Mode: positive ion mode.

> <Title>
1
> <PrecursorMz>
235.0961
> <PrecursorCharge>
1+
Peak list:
217.085 999 [C13H13O3+ (H2O lost)], 235.095 725 [C13H15O4+ (precursor)], 189.091 433 [C12H13O2+ (CH2O2 lost)], 175.075 328 [C11H11O2+ (C2H4O2 lost)], 226.038 279, 191.070 258 [C11H11O3+ (C2H4O lost)]
161.096 196 [C11H13O+ (C2H2O3 lost)], 212.049 181, 207.065 175 [C11H11O4+ (C2H4 lost)], 181.086 151 [C10H13O3+ (C3H2O lost)], 185.059 150 [C12H9O2+ (CH6O2 lost)], 208.028 104
174.067 96, 217.049 93, 56.965 88, 163.075 87 [C10H11O2+ (C3H4O2 lost)], 218.089 77, 193.049 63 [C10H9O4+ (C3H6 lost)]
125.060 53 [C7H9O2+], 184.028 53, 179.106 52 [C11H15O2+ (C2O2 lost)], 119.086 49 [C9H11+], 211.940 49, 129.069 48 [C10H9+]
81.070 46 [C6H9+], 95.085 45 [C7H11+], 107.085 45 [C8H11+], 121.101 45
ID: Ion C13H15O4+, likely [M+H]+ of C13H14O4; structure open. It comes off at 89 s.

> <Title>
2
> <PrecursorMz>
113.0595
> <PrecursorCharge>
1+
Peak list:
113.059 999 [C6H9O2+ (precursor)], 69.033 671 [C4H5O+ (C2H4O lost)], 72.937 176, 67.054 114 [C5H7+ (CH2O2 lost)], 90.948 109, 70.029 98
96.081 93, 68.049 88, 71.049 78 [C4H7O+ (C2H2O lost)], 95.049 75 [C6H7O+ (H2O lost)], 69.070 67 [C5H9+ (CO2 lost)], 79.054 60
96.008 53, 108.958 42, 95.085 39, 85.065 34 [C5H9O+ (CO lost)], 57.034 30 [C3H5O+ (C3H4O lost)], 95.013 26
84.044 22, 53.002 21, 70.065 17, 70.037 16, 97.065 14, 72.081 13
57.070 12, 86.060 12, 55.018 11, 55.055 10
ID: The ion is C6H9O2+. It comes off at 86 s.
Possible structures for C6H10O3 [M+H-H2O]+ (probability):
  (Hydroxyethyl)methacrylate, C=C(C)C(=O)OCCO (0.14)
  not listed (0.86)

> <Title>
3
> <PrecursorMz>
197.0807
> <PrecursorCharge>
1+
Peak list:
153.091 999 [C9H13O2+ (CO2 lost)], 197.081 693 [C10H13O4+ (precursor)], 125.023 516 [C6H5O3+ (C4H8O lost)], 137.059 498 [C8H9O2+ (C2H4O2 lost)], 181.085 483, 142.050 449
139.039 360 [C7H7O3+ (C3H6O lost)], 125.059 322 [C7H9O2+ (C3H4O2 lost)], 180.101 287, 139.075 254 [C8H11O2+ (C2H2O2 lost)], 109.065 201 [C7H9O+ (C3H4O3 lost)], 81.070 176 [C6H9+]
115.039 158 [C5H7O3+ (C5H6O lost)], 111.080 140 [C7H11O+ (C3H2O3 lost)], 97.028 113 [C5H5O2+], 156.102 110, 100.039 97, 135.080 93 [C9H11O+ (CH2O3 lost)]
171.101 89, 83.013 80 [C4H3O2+], 138.091 76, 178.086 67, 133.065 64 [C9H9O+ (CH2O2 + H2O lost)], 151.075 63 [C9H11O2+ (CH2O2 lost)]
57.070 61 [C4H9+], 124.039 57, 86.096 55, 127.039 54 [C6H7O3+ (C4H6O lost)]
ID: The ion is C10H13O4+. It comes off at 86 s.

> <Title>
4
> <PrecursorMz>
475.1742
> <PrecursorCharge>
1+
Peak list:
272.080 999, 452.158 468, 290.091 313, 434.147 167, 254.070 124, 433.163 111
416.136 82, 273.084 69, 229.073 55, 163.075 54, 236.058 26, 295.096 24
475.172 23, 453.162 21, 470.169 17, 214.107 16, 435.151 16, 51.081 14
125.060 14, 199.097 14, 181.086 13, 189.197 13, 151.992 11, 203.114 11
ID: Unknown. It comes off at 84 s.

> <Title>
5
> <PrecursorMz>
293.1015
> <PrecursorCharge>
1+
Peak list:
257.080 999 [C15H13O4+ (2 H2O lost)], 275.091 308 [C15H15O5+ (H2O lost)], 229.086 250 [C14H13O3+ (CH2O2 + H2O lost)], 258.084 92, 201.091 78 [C13H13O2+ (C2H4O4 lost)], 288.052 69
239.070 68 [C15H11O3+ (3 H2O lost)], 270.042 47, 213.091 46 [C14H13O2+ (CH4O4 lost)], 95.085 38, 197.059 37 [C13H9O2+ (C2H8O4 lost)], 293.102 37 [C15H17O6+ (precursor)]
211.075 36 [C14H11O2+ (CH6O4 lost)], 231.099 35, 81.070 34, 243.064 34, 154.050 32, 69.034 31 [C4H5O+]
215.069 29 [C13H11O3+ (C2H6O3 lost)], 139.072 27, 198.067 27, 203.106 26 [C13H15O2+ (C2H2O4 lost)], 275.199 24, 228.913 22
109.101 22, 67.054 22, 247.095 21, 225.054 21 [C14H9O3+ (CH8O3 lost)]
ID: [M+H]+ of C15H16O6. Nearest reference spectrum Altenuene, COc1cc(O)c2c(c1)C1=CC(O)C(O)CC1(C)OC2=O; the fit is partial, so an isomer is as likely. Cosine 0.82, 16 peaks. It comes off at 89 s.

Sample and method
Species: Alternaria
Mass spectrometer: Q Exactive
Time: 3 weeks
Method: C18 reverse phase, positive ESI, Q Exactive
Material: fungal culture extract
Extract: ethyl acetate
Dataset: Chemical and Genetic Fungal Diversity
Tags: LCMS, ALTERNARIA
